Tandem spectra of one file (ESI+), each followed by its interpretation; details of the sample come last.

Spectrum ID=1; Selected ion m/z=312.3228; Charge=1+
85.1002[100] [C6H13+]
86.1087[10]
99.1169[35] [C7H15+]
113.1325[42] [C8H17+]
114.1306[8]
114.1440[6]
127.1478[36] [C9H19+]
141.1626[39] [C10H21+]
142.1552[8]
155.1807[38] [C11H23+]
169.1959[34] [C12H25+]
170.1925[6]
171.1468[8]
183.2094[17] [C13H27+]
197.2258[5] [C14H29+]
253.2852[23]
270.2757[6] [C17H36NO+ (C3H6 lost)]
272.2831[7]
//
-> Ion formula C20H42NO+; adduct and structure open. Estimated probability 0.98. Elutes at 519 s.

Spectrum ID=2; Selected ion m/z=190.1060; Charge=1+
144.1020[100] [C7H14NO2+ (CH2O2 lost)]
145.1089[5]
158.0894[6]
165.0531[9]
172.0958[11] [C8H14NO3+ (H2O lost)]
190.1078[46] [precursor]
//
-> Tentative composition C8H16NO4+. Estimated probability 0.87. Elutes at 123 s.

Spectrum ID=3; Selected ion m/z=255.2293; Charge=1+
97.1007[16] [C7H13+]
115.0746[10] [C6H11O2+]
123.1164[9] [C9H15+]
125.0975[10] [C8H13O+]
129.0930[9]
135.1158[12] [C10H15+]
139.1102[13] [C9H15O+]
149.1329[12]
153.1271[20] [C10H17O+]
163.1485[20]
167.1440[11] [C11H19O+ (C5H12O lost)]
171.1389[13] [C10H19O2+ (C6H12 lost)]
181.1581[9] [C12H21O+ (C4H10O lost)]
219.2104[82] [C16H27+ (2 H2O lost)]
220.2111[9]
237.2209[100] [C16H29O+ (H2O lost)]
238.2237[17]
255.2321[48] [precursor]
//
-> Ion formula C16H31O2+; adduct and structure open. Estimated probability 1.00. Elutes at 434 s.

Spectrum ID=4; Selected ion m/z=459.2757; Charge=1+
89.0600[21] [C4H9O2+ (piece *CCOCCO)]
131.0714[3] [C6H11O3+]
133.0856[51] [C6H13O3+ (piece *CCOCCOCCO)]
134.0933[3]
177.1122[29] [C8H17O4+ (piece *CCOCCOCCOCCO)]
178.1163[3]
179.1295[2]
221.1368[10] [C10H21O5+ (piece *CCOCCOCCOCCOCCO)]
239.1494[3] [C10H23O6+ (piece *OCCOCCOCCOCCOCCO)]
265.1688[4]
309.1913[4] [C14H29O7+ (piece *CCOCCOCCOCCOCCOCCOCCO)]
327.2003[3] [C14H31O8+ (piece *OCCOCCOCCOCCOCCOCCOCCO)]
353.2228[3]
371.2288[6] [C16H35O9+ (piece *OCCOCCOCCOCCOCCOCCOCCOCCO)]
397.2418[3] [C18H37O9+ (piece *CCOCCOCCOCCOCCOCCOCCOCCOCCO)]
415.2545[5] [C18H39O10+ (C2H4O lost)]
416.2607[3]
459.2804[100] [precursor]
//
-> [M+H]+, C20H42O11, OCCOCCOCCOCCOCCOCCOCCOCCOCCOCCO, decaethylene glycol [level 2]. Belongs to Organooxygen compounds. Elutes at 162 s.

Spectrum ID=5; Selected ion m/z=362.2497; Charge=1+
76.0397[4] [C2H6NO2+]
95.0865[6] [C7H11+]
109.1019[4] [C8H13+]
123.1156[4]
139.1119[3]
144.0831[6]
151.1166[4]
215.1829[8]
216.1830[5]
233.1923[14] [C16H25O+]
243.1639[3]
251.2013[24] [C16H27O2+]
269.2025[4]
308.2239[22] [C18H30NO3+ (3 H2O lost)]
326.2325[100] [C18H32NO4+ (2 H2O lost)]
327.2390[19]
344.2431[12] [C18H34NO5+ (H2O lost)]
347.1491[3]
//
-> C18H36NO6+; most likely C18H35NO6 as [M+H]+. No structure assigned. Estimated probability 0.96. Elutes at 197 s.
Ranked candidates for C18H35NO6 [M+H]+: O=C(O)CNC(=O)CCCCCCCC(O)C(O)CCCCCCO (in silico): 0.17 | something else: 0.83

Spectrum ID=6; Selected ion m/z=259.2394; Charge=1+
95.0824[5]
97.0996[3] [C7H13+]
105.0697[3] [C8H9+]
107.0844[3] [C8H11+]
109.1017[14] [C8H13+]
119.0877[5]
121.0965[2]
135.1160[8] [C10H15+]
147.1173[3] [C11H15+]
149.1330[5] [C11H17+]
151.1513[3]
161.1338[5] [C12H17+ (C7H14 lost)]
163.1467[13] [C12H19+ (C7H12 lost)]
164.1531[4]
177.1651[18] [C13H21+ (C6H10 lost)]
189.1670[10]
203.1821[12]
259.2416[100] [precursor]
//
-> Ion formula C19H31+; adduct and structure open. Estimated probability 0.99. Elutes at 440 s.

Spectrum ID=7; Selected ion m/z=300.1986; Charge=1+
89.0604[2]
133.0863[13] [C6H13O3+ (piece *CCOCCOCCO)]
134.0883[3]
177.1110[8]
195.1229[2]
283.1763[100] [C12H27O7+ (NH3 lost)]
284.1806[18]
//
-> [M+NH4]+ of C12H26O7: Hexaethylene glycol, OCCOCCOCCOCCOCCOCCO. Likely class: Organooxygen compounds. Estimated probability 0.96. Elutes at 130 s.
Ranked candidates for C12H26O7 [M+NH4]+: Hexaethylene glycol, OCCOCCOCCOCCOCCOCCO: 0.96 | something else: 0.04

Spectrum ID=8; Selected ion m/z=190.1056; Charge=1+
116.0718[6] [C5H10NO2+ (C3H6O2 lost)]
130.0954[4]
144.0096[5]
144.1026[100] [C7H14NO2+ (CH2O2 lost)]
145.1052[16]
150.9821[5]
165.0538[16]
172.0454[11]
172.0958[27] [C8H14NO3+ (H2O lost)]
173.1036[6]
190.1093[42] [precursor]
//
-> Ion formula C8H16NO4+; adduct and structure open. Likely class: Carboxylic acids and derivatives. Estimated probability 0.95. Elutes at 124 s.

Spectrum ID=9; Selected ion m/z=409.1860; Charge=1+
159.0872[15] [C5H11N4O2+]
185.9674[7]
188.0724[82] [C11H10NO2+]
188.9969[3]
189.0658[9] [C10H9N2O2+]
189.0922[10] [C12H13O2+]
196.8999[5]
205.0968[100] [C11H13N2O2+]
206.1395[49]
237.0962[14] [C10H13N4O3+]
265.0353[11]
284.2103[25]
323.0819[8]
385.0972[12]
//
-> Ion formula C22H25N4O4+; adduct and structure open. Estimated probability 0.97. Elutes at 84 s.

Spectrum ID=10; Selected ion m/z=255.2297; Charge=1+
83.0861[12] [C6H11+]
95.0857[36] [C7H11+]
107.0861[15] [C8H11+]
111.0802[15] [C7H11O+]
121.1004[13] [C9H13+]
137.1349[24]
139.1101[16] [C9H15O+]
153.1224[39]
163.1460[31]
171.1353[34]
179.1797[17] [C13H23+ (C3H8O2 lost)]
181.1575[18] [C12H21O+ (C4H10O lost)]
195.2028[20]
199.1671[13] [C12H23O2+ (C4H8 lost)]
219.2104[70] [C16H27+ (2 H2O lost)]
237.2213[100] [C16H29O+ (H2O lost)]
238.2228[21]
255.2325[41] [precursor]
//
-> Ion formula C16H31O2+; adduct and structure open. Estimated probability 0.98. Elutes at 430 s.

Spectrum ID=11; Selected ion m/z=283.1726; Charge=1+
89.0594[17] [C4H9O2+ (piece *CCOCCO)]
133.0856[19] [C6H13O3+ (piece *CCOCCOCCO)]
134.0903[2]
134.9679[1]
148.0759[3]
171.1001[2] [C9H15O3+]
177.1112[18] [C8H17O4+ (piece *CCOCCOCCOCCO)]
194.9105[1]
195.1246[7] [C8H19O5+ (piece *OCCOCCOCCOCCO)]
195.2441[1]
221.1526[3]
223.0186[2]
239.0932[2]
239.1523[1]
265.1607[2]
266.1781[3]
281.1269[1]
283.1751[100] [precursor]
//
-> [M+H]+ of C12H26O7: Hexaethylene glycol, OCCOCCOCCOCCOCCOCCO. Likely class: Organooxygen compounds. Estimated probability 0.92. Elutes at 130 s.
Ranked candidates for C12H26O7 [M+H]+: Hexaethylene glycol, OCCOCCOCCOCCOCCOCCO: 0.92 | something else: 0.08

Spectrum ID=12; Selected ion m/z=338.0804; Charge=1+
118.0910[14]
121.0275[100] [C7H5O2+]
124.0331[12]
131.0003[17]
142.0827[17]
151.0415[16]
177.1138[17]
195.0009[12]
201.0967[14]
225.0834[22]
225.1011[22]
232.0484[44]
236.0252[11]
268.1093[16] [C15H14N3O2+ (F2S lost)]
277.1383[15]
287.0428[29]
296.1684[15]
310.0551[18]
//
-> Level 4: C15H13F2N3O2S | [M+H]+. Elutes at 125 s.

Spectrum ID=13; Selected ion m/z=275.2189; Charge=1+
81.0694[2]
85.1014[6] [C6H13+]
95.0858[12] [C7H11+]
109.1025[9] [C8H13+]
123.1163[3]
165.1650[3]
183.1747[92] [C12H23O+ (C3H8O3 lost)]
184.1787[8]
201.1838[8] [C12H25O2+ (C3H6O2 lost)]
219.1954[2]
257.2118[100] [C15H29O3+ (H2O lost)]
258.2161[12]
//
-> [M+H]+ of MG 12:0, C15H30O4. Estimated probability 0.92. Elutes at 352 s.

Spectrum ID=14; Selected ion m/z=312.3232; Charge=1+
83.0887[9]
85.1017[99] [C6H13+]
86.1042[11]
99.1166[100] [C7H15+]
112.1174[6]
113.1313[82] [C8H17+]
114.1369[10]
127.1497[64] [C9H19+]
128.1513[10]
141.1658[52]
155.1795[55] [C11H23+]
169.1952[54] [C12H25+]
183.2105[41] [C13H27+]
197.2261[19] [C14H29+]
211.2408[7] [C15H31+]
253.2911[34] [C18H37+ (C2H5NO lost)]
310.3093[6]
312.3193[6]
//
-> Ion formula C20H42NO+; adduct and structure open. Estimated probability 0.98. Elutes at 516 s.

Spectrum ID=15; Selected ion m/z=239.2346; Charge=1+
81.0715[40] [C6H9+]
83.0854[49] [C6H11+]
85.1003[83] [C6H13+]
95.0850[100] [C7H11+]
96.0888[18]
97.1024[32] [C7H13+]
98.1057[10]
98.1184[11]
99.1160[10] [C7H15+]
107.0904[10]
109.1009[64] [C8H13+]
115.9653[26]
123.1143[36]
125.1406[12]
127.1119[12] [C8H15O+]
133.0820[10]
165.1493[10]
239.2373[43] [precursor]
//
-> Ion formula C16H31O+; adduct and structure open. Estimated probability 1.00. Elutes at 459 s.

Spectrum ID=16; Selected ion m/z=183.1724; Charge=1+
81.0765[7]
83.0820[12]
84.0721[6]
85.1006[38] [C6H13+ (C6H10O lost)]
95.0852[100] [C7H11+ (C5H12O lost)]
95.1115[4]
97.1007[16] [C7H13+ (C5H10O lost)]
99.1163[12] [C7H15+ (C5H8O lost)]
109.1020[22] [C8H13+ (C4H10O lost)]
115.1258[6]
121.0643[6]
123.1164[23] [C9H15+ (C3H8O lost)]
124.0588[4]
124.1197[7]
127.9758[4]
142.9156[5]
165.1628[9] [C12H21+ (H2O lost)]
183.1738[42] [precursor]
//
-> Ion formula C12H23O+; adduct and structure open. Estimated probability 0.98. Elutes at 378 s.
Ranked candidates for C12H24O2 [M+H-H2O]+: Dodecanoic acid, CCCCCCCCCCCC(=O)O: 0.24 | something else: 0.76

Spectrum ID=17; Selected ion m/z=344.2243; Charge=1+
89.0614[5] [C4H9O2+ (piece *CCOCCO)]
133.0860[11] [C6H13O3+ (piece *CCOCCOCCO)]
177.1111[7] [C8H17O4+ (piece *CCOCCOCCOCCO)]
221.1413[4]
327.2007[100] [C14H31O8+ (NH3 lost)]
328.2056[14]
329.2059[4]
344.2262[16] [precursor]
//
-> [M+NH4]+ of C14H30O8: heptaethylene glycol, OCCOCCOCCOCCOCCOCCOCCO. Likely class: Organooxygen compounds. Estimated probability 0.97. Elutes at 135 s.
Ranked candidates for C14H30O8 [M+NH4]+: heptaethylene glycol, OCCOCCOCCOCCOCCOCCOCCO: 0.97 | something else: 0.03

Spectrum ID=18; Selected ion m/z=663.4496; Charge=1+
115.1097[7]
157.1245[9]
271.1602[7]
285.0688[6]
327.0777[27]
328.0800[11]
379.9531[6]
383.1443[34] [C22H24O4P+]
439.2032[43] [C26H32O4P+]
440.2069[14]
495.2672[53] [C30H40O4P+]
496.2664[27]
551.3311[57] [C34H48O4P+]
552.3301[9]
553.3347[6]
607.3970[22] [C38H56O4P+ (C4H8 lost)]
608.3876[18]
663.4528[100] [precursor]
//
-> C42H63O4P, [M+H]+: Tris(2,4-di-tert-butylphenyl)phosphate or an isomer (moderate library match). CC(C)(C)c1ccc(OP(=O)(Oc2ccc(C(C)(C)C)cc2C(C)(C)C)Oc2ccc(C(C)(C)C)cc2C(C)(C)C)c(C(C)(C)C)c1. (Organic acids and derivatives / Organic phosphoric acids and derivatives). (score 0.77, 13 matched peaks). Elutes at 562 s.

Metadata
Source: Homo sapiens
Acquired on: maXis
Preparation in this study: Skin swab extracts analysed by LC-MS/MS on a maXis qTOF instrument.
Study design: Skin swab extracts from human subjects, including lesions, were analysed by LC-MS/MS for untargeted metabolomics. Swabs were arranged on two plates, with blanks, pooled QCs, saline and lotion controls.
Material: skin swab extract
Study: skin swabs
Repository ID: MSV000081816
